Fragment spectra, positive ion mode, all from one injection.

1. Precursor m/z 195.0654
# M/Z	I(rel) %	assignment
178.0867	8
177.9669	3
177.0544	11	C10H9O3+ loss of H2O
168.1016	15
150.0915	5
150.0553	2
149.0709	8
148.0759	5
145.0286	7	C9H5O2+ loss of CH6O2
139.1227	5
138.0663	17
138.0551	6
137.0708	4
136.0761	5
135.1167	3
122.0316	3
121.0284	100	C7H5O2+ loss of C3H6O2
114.0913	4
111.0918	2
111.0440	5	C6H7O2+ loss of C4H4O2
110.0599	6
107.0854	3
98.0598	3
93.0700	4
92.0575	18
91.0543	13	C7H7+
90.9477	3
89.0598	3
84.0445	6
83.0493	3
81.0337	6	C5H5O+
80.0497	3
77.0429	4
76.0395	13
72.0812	2
70.0654	8
Interpretation: Ion C10H11O4+, likely [M+H]+ of C10H10O4; structure open. (p = 0.93). Observed at 109 s.

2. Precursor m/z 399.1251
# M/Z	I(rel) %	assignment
399.1276	20	C16H24NaO10+ precursor
339.0417	3
315.1333	3
287.9402	2
224.0976	3
223.0942	100	C10H16NaO4+
199.0211	13	C6H8NaO6+
181.0116	3
147.0652	2
131.0694	2
129.0547	3
123.1169	4	C9H15+
120.0810	3
114.0662	4
111.0445	3
71.0861	3
61.0401	5
Interpretation: Ion C16H24NaO10+, likely [M+Na]+ of C16H24O10; structure open. (p = 0.94). Observed at 111 s.

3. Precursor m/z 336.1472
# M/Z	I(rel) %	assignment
336.1478	17	C14H26NO6S+ precursor
318.1370	3
270.1154	6	C13H20NO3S+ loss of CH6O3
176.0811	5
175.0787	100	C8H15O2S+
115.0754	43	C6H11O2+
97.0649	18	C6H9O+
87.0263	5	C4H7S+
73.0649	6	C4H9O+
72.0809	2
69.0702	39	C5H9+
61.0400	2
61.0111	13	C2H5S+
Interpretation: Formula only (level 4): C14H25NO6S, [M+H]+. Observed at 112 s.

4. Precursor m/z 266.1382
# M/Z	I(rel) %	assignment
266.1398	14	C14H20NO4+ precursor
249.0909	3
248.0890	8
207.0655	11	C11H11O4+ loss of C3H9N
169.0585	5
163.0026	4
152.0319	7
151.0480	5
147.0765	9
137.0790	2
136.0757	15	C8H10NO+
131.0535	9
130.0499	100	C5H8NO3+
129.0657	12
123.0528	3
105.0336	5	C7H5O+
101.0709	4
91.0542	17	C7H7+
85.0285	67	C4H5O2+
84.0445	22	C4H6NO+
83.0605	6
72.0810	9	C4H10N+
61.0400	4
60.0812	4
Interpretation: Composition C14H20NO4+; not identified further. (p = 1.00). Observed at 114 s.

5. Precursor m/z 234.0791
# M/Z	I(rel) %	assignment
234.0763	48
216.1597	10
216.0679	23	C9H14NO3S+ loss of H2O
199.0962	9
192.0654	18
188.0715	22
181.0863	9
164.0376	100	C5H10NO3S+ loss of C4H6O
163.0753	31
161.0811	9	C7H13O4+ loss of C2H3NS
153.0910	22	C9H13O2+ loss of H3NO2S
151.1125	8
148.0790	86	C6H14NOS+ loss of C3H2O3
147.0117	34	C5H7O3S+ loss of C4H9NO
146.0273	64	C5H8NO2S+ loss of C4H8O2
144.0809	24
143.0705	37	C7H11O3+ loss of C2H5NOS
137.0599	8	C8H9O2+ loss of CH7NO2S
135.0805	31	C9H11O+ loss of H5NO3S
131.0525	9	C6H11OS+
114.0911	35	C6H12NO+
105.0700	38	C8H9+
97.0646	19	C6H9O+
95.0858	7	C7H11+
93.0697	18	C7H9+
91.0542	60	C7H7+
88.0392	20	C3H6NO2+
87.0077	17	C3H3O3+
86.0964	9	C5H12N+
84.0807	8	C5H10N+
81.0335	20	C5H5O+
78.0374	62	C2H8NS+
71.0494	58	C4H7O+
69.0702	27	C5H9+
61.0401	49
61.0110	42	C2H5S+
Interpretation: Ion C9H16NO4S+, likely [M+H]+ of C9H15NO4S; structure open. Class: Fatty Acyls. (p = 0.94). Observed at 114 s.
Ranked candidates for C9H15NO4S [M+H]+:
26% CC(C)C(=O)NCCSC(=O)CC(=O)O
3% CCCC(=O)NCCSC(=O)CC(=O)O (in silico)
71% not listed

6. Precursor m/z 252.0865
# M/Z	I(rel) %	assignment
252.0864	5	C12H14NO5+ precursor
234.0754	7	C12H12NO4+ loss of H2O
217.1075	24
211.1078	3
210.1241	4
209.1169	3
206.1291	5
206.0806	4	C11H12NO3+ loss of CH2O2
199.0965	2
193.0976	4
177.0546	17
164.1183	5
161.0815	7
151.0756	3
147.0917	2
145.0284	7
143.0703	21
136.0757	3	C8H10NO+
135.0482	2
134.0447	100	C4H8NO4+
132.0808	2
127.0392	3
125.0598	3
123.0801	3
121.0647	8
116.0342	25	C4H6NO3+
115.0755	2
97.0647	2
92.0577	3
91.0542	100	C7H7+
88.0393	59	C3H6NO2+
81.0701	2
81.0337	2
74.0239	16	C2H4NO2+
69.0702	8
61.0401	3
Interpretation: [M+H]+ of C12H13NO5. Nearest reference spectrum Phenylacetylaspartic acid, O=C(O)CC(NC(=O)Cc1ccccc1)C(=O)O; the fit is partial, so an isomer is as likely. Belongs to Organic acids and derivatives > Carboxylic acids and derivatives. Observed at 116 s.

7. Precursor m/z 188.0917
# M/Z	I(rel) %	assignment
188.0913	89	C8H14NO4+ precursor
170.0813	32	C8H12NO3+ loss of H2O
160.0753	24
151.0751	44
147.0252	63
146.0812	54	C6H12NO3+ loss of C2H2O
146.0604	42
142.1229	25
142.0860	40	C7H12NO2+ loss of CH2O2
135.0077	23
129.0546	40	C6H9O3+ loss of C2H5NO
128.0705	53	C6H10NO2+ loss of C2H4O2
128.0342	19	C5H6NO3+ loss of C3H8O
127.0391	19	C6H7O3+ loss of C2H7NO
123.1170	24
123.0804	71
114.0913	46	C6H12NO+ loss of C2H2O3
114.0550	58	C5H8NO2+ loss of C3H6O2
113.0597	24	C6H9O2+ loss of C2H5NO2
111.0441	24	C6H7O2+ loss of C2H7NO2
109.1013	36
107.0855	20
104.0706	24	C4H10NO2+ loss of C4H4O2
100.0756	37	C5H10NO+ loss of C3H4O3
99.0440	27	C5H7O2+ loss of C3H7NO2
98.0600	33	C5H8NO+ loss of C3H6O3
95.0855	60	C7H11+ loss of CH3NO4
95.0490	65	C6H7O+ loss of C2H7NO3
86.0963	19	C5H12N+
86.0601	100	C4H8NO+
85.0648	24	C5H9O+
84.0445	32	C4H6NO+
81.0700	40	C6H9+
81.0336	67	C5H5O+
61.0400	25
55.0548	20	C4H7+
Interpretation: Ion C8H14NO4+, likely [M+H]+ of C8H13NO4; structure open. (p = 0.77). Observed at 117 s.

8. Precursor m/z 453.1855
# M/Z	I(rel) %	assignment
278.1574	4
277.1542	100	C15H21N2O3+
277.1244	5
266.9749	2
265.1166	4
249.1599	21	C14H21N2O2+
232.1340	3
222.8416	2
204.1389	9	C13H18NO+
181.0864	3
171.1131	3
163.0759	8	C10H11O2+
141.0182	10	C6H5O4+
136.0756	63	C8H10NO+
131.0334	4	C5H7O4+
113.0230	3
107.0490	8	C7H7O+
86.0965	32	C5H12N+
85.0284	13	C4H5O2+
68.9021	2
61.0400	4
Interpretation: Ion C21H29N2O9+, likely [M+H]+ of C21H28N2O9; structure open. Class: Organooxygen compounds. (p = 0.98). Observed at 119 s.
Ranked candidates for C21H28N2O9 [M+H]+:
16% CC(C)CC1NC(=O)C(Cc2ccc(OC3OC(C(=O)O)C(O)C(O)C3O)cc2)NC1=O (in silico)
5% CCC(C)C1NC(=O)C(Cc2ccc(OC3OC(C(=O)O)C(O)C(O)C3O)cc2)NC1=O (in silico)
79% not listed

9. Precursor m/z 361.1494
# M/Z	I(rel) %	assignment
275.0700	4
185.1172	12	C10H17O3+
184.0369	7
168.1100	4
167.1067	100	C10H15O2+
149.0961	20	C10H13O+
149.0602	6	C9H9O2+
141.0180	10	C6H5O4+
139.1116	23	C9H15O+
131.0341	3
127.0752	34	C7H11O2+
125.0963	4
123.0802	5	C8H11O+
121.1012	12	C9H13+
121.0647	5	C8H9O+
114.0661	5
113.0232	4
109.0647	50	C7H9O+
107.0853	9	C8H11+
107.0490	4
95.0854	3
93.0697	5	C7H9+
86.0964	5
85.0285	12	C4H5O2+
81.0700	4
Interpretation: Ion C16H25O9+, likely [M+H]+ of C16H24O9; structure open. (p = 0.90). Observed at 121 s.

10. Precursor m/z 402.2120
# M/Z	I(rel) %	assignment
402.2125	38	C19H32NO8+ precursor
228.1235	4
227.1253	6
226.1126	4
225.1085	15
209.0813	5	C11H13O4+
203.1097	3
202.1072	100	C9H16NO4+
162.0761	4	C6H12NO4+
149.0596	6	C9H9O2+
147.0437	6	C9H7O2+
145.0494	22	C6H9O4+
123.1168	27	C9H15+
116.0705	11	C5H10NO2+
114.0660	8
102.0914	4
86.0965	28	C5H12N+
84.0810	4
81.0699	7	C6H9+
70.0653	4	C4H8N+
61.0400	6
Interpretation: Ion C19H32NO8+, likely [M+H]+ of C19H31NO8; structure open. Class: Carboxylic acids and derivatives. (p = 0.93). Observed at 122 s.
Ranked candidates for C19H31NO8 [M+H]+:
22% CC1(C)CC(OC(=O)CCC(=O)O)CC(C)(C)N1CCOC(=O)CCC(=O)O (in silico)
78% not listed

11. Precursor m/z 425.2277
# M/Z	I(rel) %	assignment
425.2280	22	C21H33N2O7+ precursor
408.2205	4
407.2187	22	C21H31N2O6+ loss of H2O
389.1694	12
341.1497	10	C19H21N2O4+ loss of C2H12O3
308.1479	3
264.1214	4
263.1384	4
249.1076	6	C9H17N2O6+
198.0915	3
195.1373	2
178.0864	3
170.1374	5
169.1335	82	C9H17N2O+
120.0807	3
116.0705	5	C5H10NO2+
101.0791	3
100.0756	100	C5H10NO+
72.0447	2
70.0654	3
Interpretation: C21H33N2O7+ fits the precursor and fragments; [M+H]+ of C21H32N2O7. Structure not assigned. Observed at 125 s.

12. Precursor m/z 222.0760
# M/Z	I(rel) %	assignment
194.0925	54
193.0018	5
181.0722	13
178.9753	4
177.1027	4
176.1072	4
176.0894	5
176.0693	7
175.0867	37
166.0978	3
163.0749	3
163.0026	16
160.9649	4
159.0806	2
158.0602	15	C10H8NO+ loss of CH2O2 + H2O
157.0760	2
150.9799	5
149.9959	7
148.0472	4
147.0440	100	C9H7O2+ loss of C2H5NO2
144.9921	4
132.9696	9
131.9853	4
130.0654	9	C9H8N+ loss of C2H4O4
121.0650	2
119.0857	4	C9H11+
119.0492	8	C8H7O+
105.0698	9	C8H9+
105.0335	8	C7H5O+
91.0543	6	C7H7+
89.9635	7
86.0601	9	C4H8NO+
84.9598	5
81.0335	2
61.0400	27
58.0655	2
Interpretation: Ion C11H12NO4+, likely [M+H]+ of C11H11NO4; structure open. (p = 0.93). Observed at 126 s.

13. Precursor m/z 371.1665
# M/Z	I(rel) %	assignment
371.1673	36	C16H28NaO8+ precursor
251.1395	10
217.0321	100	C6H10NaO7+
199.0213	98	C6H8NaO6+
197.0927	2
196.1337	3
195.1356	7	C10H20NaO2+
195.1130	12
195.0983	4	C9H16NaO3+
192.1020	2
181.0115	10	C6H6NaO5+
177.1030	10
169.1332	14
163.0002	15
149.1075	7
148.1123	3
137.1325	25	C10H17+
114.0662	7
100.0758	21
95.0854	2
85.0284	6	C4H5O2+
81.0700	46	C6H9+
Interpretation: Ion C16H28NaO8+, likely [M+Na]+ of C16H28O8; structure open. (p = 0.93). Observed at 127 s.

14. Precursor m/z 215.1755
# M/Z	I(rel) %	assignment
215.1754	23	C11H23N2O2+ precursor
198.0709	3
196.0965	3
179.1067	3
179.0697	3
173.1649	10	C9H21N2O+ loss of C2H2O
156.1383	11	C9H18NO+ loss of C2H5NO
151.1120	3
151.0755	11
145.1335	100	C7H17N2O+ loss of C4H6O
142.1227	4	C8H16NO+ loss of C3H7NO
137.1324	10
137.0596	4
133.1010	4
133.0650	4
128.1070	49	C7H14NO+ loss of C4H9NO
123.0806	6
109.0648	3	C7H9O+
105.0698	5
95.0854	10
95.0490	3	C6H7O+
91.0543	4
86.0965	41	C5H12N+
81.0700	17
81.0336	8
72.0810	27	C4H10N+
72.0449	4	C3H6NO+
71.0494	4	C4H7O+
69.0701	6	C5H9+
67.0545	3
61.0401	5
Interpretation: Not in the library, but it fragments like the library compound (CCC(=O)NCCCCCNC(C)=O) offset by +14.0157 = +CH2. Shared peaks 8, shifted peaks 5. So [M+H]+ of C11H22N2O2. The formula is firmer than the structure. Observed at 131 s.

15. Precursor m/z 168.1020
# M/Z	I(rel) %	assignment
168.1018	100	C9H14NO2+ precursor
151.0750	3	C9H11O2+ loss of NH3
150.0551	4
149.0961	6
142.0612	6
140.1069	14	C8H14NO+ loss of CO
140.0704	3	C7H10NO2+ loss of C2H4
139.0866	11
126.0549	6	C6H8NO2+ loss of C3H6
125.0596	4	C7H9O2+ loss of C2H5N
124.0505	13
123.1168	3
123.0803	8	C8H11O+ loss of CH3NO
122.0599	3	C7H8NO+ loss of C2H6O
121.1012	10
114.0662	12
112.0755	3	C6H10NO+ loss of C3H4O
111.0804	3	C7H11O+ loss of C2H3NO
111.0440	4	C6H7O2+ loss of C3H7N
109.1012	3	C8H13+ loss of CHNO2
109.0648	4	C7H9O+ loss of C2H5NO
108.0886	3
107.0855	18	C8H11+ loss of CH3NO2
105.0701	3	C8H9+ loss of CH5NO2
100.0757	4	C5H10NO+ loss of C4H4O
100.0392	5	C4H6NO2+ loss of C5H8
98.0601	3	C5H8NO+ loss of C4H6O
95.0855	5	C7H11+ loss of C2H3NO2
94.0651	4	C6H8N+ loss of C3H6O2
93.0699	11	C7H9+ loss of C2H5NO2
84.9598	9
81.0700	7	C6H9+ loss of C3H5NO2
79.0544	8	C6H7+ loss of C3H7NO2
70.0654	4	C4H8N+ loss of C5H6O2
69.0702	4	C5H9+ loss of C4H5NO2
57.0339	2	C3H5O+
Interpretation: Composition C9H14NO2+; not identified further. (p = 0.90). Observed at 132 s.

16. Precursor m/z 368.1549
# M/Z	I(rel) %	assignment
332.1165	2
176.1001	4
175.0965	100	C8H15O4+
157.0860	20	C8H13O3+
139.0753	3
129.0909	4
114.0662	2
111.0804	9	C7H11O+
100.0757	2
83.0856	13	C6H11+
Interpretation: Ion C14H26NO10+, likely [M+NH4]+ of C14H22O10; structure open. (p = 0.99). Observed at 133 s.
Ranked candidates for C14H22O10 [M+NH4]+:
16% O=C(O)CCCCCCC(=O)OC1OC(C(=O)O)C(O)C(O)C1O (in silico)
84% not listed

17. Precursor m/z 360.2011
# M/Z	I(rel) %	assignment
360.2018	100	C17H30NO7+ precursor
283.1173	10	C14H19O6+ loss of C3H11NO
266.1100	3
265.1068	35	C14H17O5+ loss of C3H13NO2
239.0913	20
227.0917	3	C11H15O5+
199.0965	9	C10H15O4+
183.1012	3	C10H15O3+
183.0653	2
181.0859	4	C10H13O3+
167.1067	5	C10H15O2+
163.0755	9	C10H11O2+
157.0860	19	C8H13O3+
155.0704	2
149.0964	2
144.1018	7	C7H14NO2+
140.0786	3
139.0753	71	C8H11O2+
135.0804	8	C9H11O+
121.0648	7	C8H9O+
119.0857	2
117.0695	2
115.0700	2
114.0661	6
111.0804	4	C7H11O+
109.0646	2
103.0390	6	C4H7O3+
97.0648	16	C6H9O+
95.0491	5	C6H7O+
93.0699	6	C7H9+
89.0597	4	C4H9O2+
87.0441	2
86.0965	7	C5H12N+
85.0285	19	C4H5O2+
79.0545	3	C6H7+
60.0812	16	C3H10N+
Interpretation: Ion C17H30NO7+, likely [M+H]+ of C17H29NO7; structure open. Class: Fatty Acyls. (p = 0.93). Observed at 133 s.

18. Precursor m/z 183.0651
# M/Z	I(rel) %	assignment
183.0650	6	C9H11O4+ precursor
181.0511	9
165.0911	11
165.0546	13	C9H9O3+ loss of H2O
160.0625	6
159.9691	8
154.0862	4
151.0571	5
147.0806	4
141.9587	5
139.0753	100	C8H11O2+ loss of CO2
138.0917	5
137.0961	24
137.0599	9	C8H9O2+ loss of CH2O2
131.9743	19
124.0519	30	C7H8O2+•
123.0803	8
119.0855	12
113.9637	33
111.0438	5	C6H7O2+ loss of C3H4O2
109.1012	8
109.0648	65	C7H9O+ loss of C2H2O3
108.0569	8
105.0700	5	C8H9+ loss of CH2O4
105.0336	5	C7H5O+ loss of C2H6O3
95.0856	10	C7H11+ loss of C2O4
95.0493	5	C6H7O+ loss of C3H4O3
93.0698	6	C7H9+ loss of C2H2O4
83.0492	5	C5H7O+
81.0700	17	C6H9+
81.0336	8	C5H5O+
79.0544	6	C6H7+
71.0857	6
69.0337	6	C4H5O+
67.0545	5	C5H7+
57.0340	5	C3H5O+
Interpretation: Ion C9H11O4+, likely [M+H]+ of C9H10O4; structure open. (p = 0.97). Observed at 134 s.
Ranked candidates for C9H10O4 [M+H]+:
48% Veratric acid, COc1ccc(C(=O)O)cc1OC
52% not listed

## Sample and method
Species: Homo sapiens
Acquired on: Q Exactive
Clinical group: type 1 diabetes, overweight
Material: urine
Method: C18 RP-UHPLC, positive mode, Q Exactive
Data set: IIN - Seed Urine Data
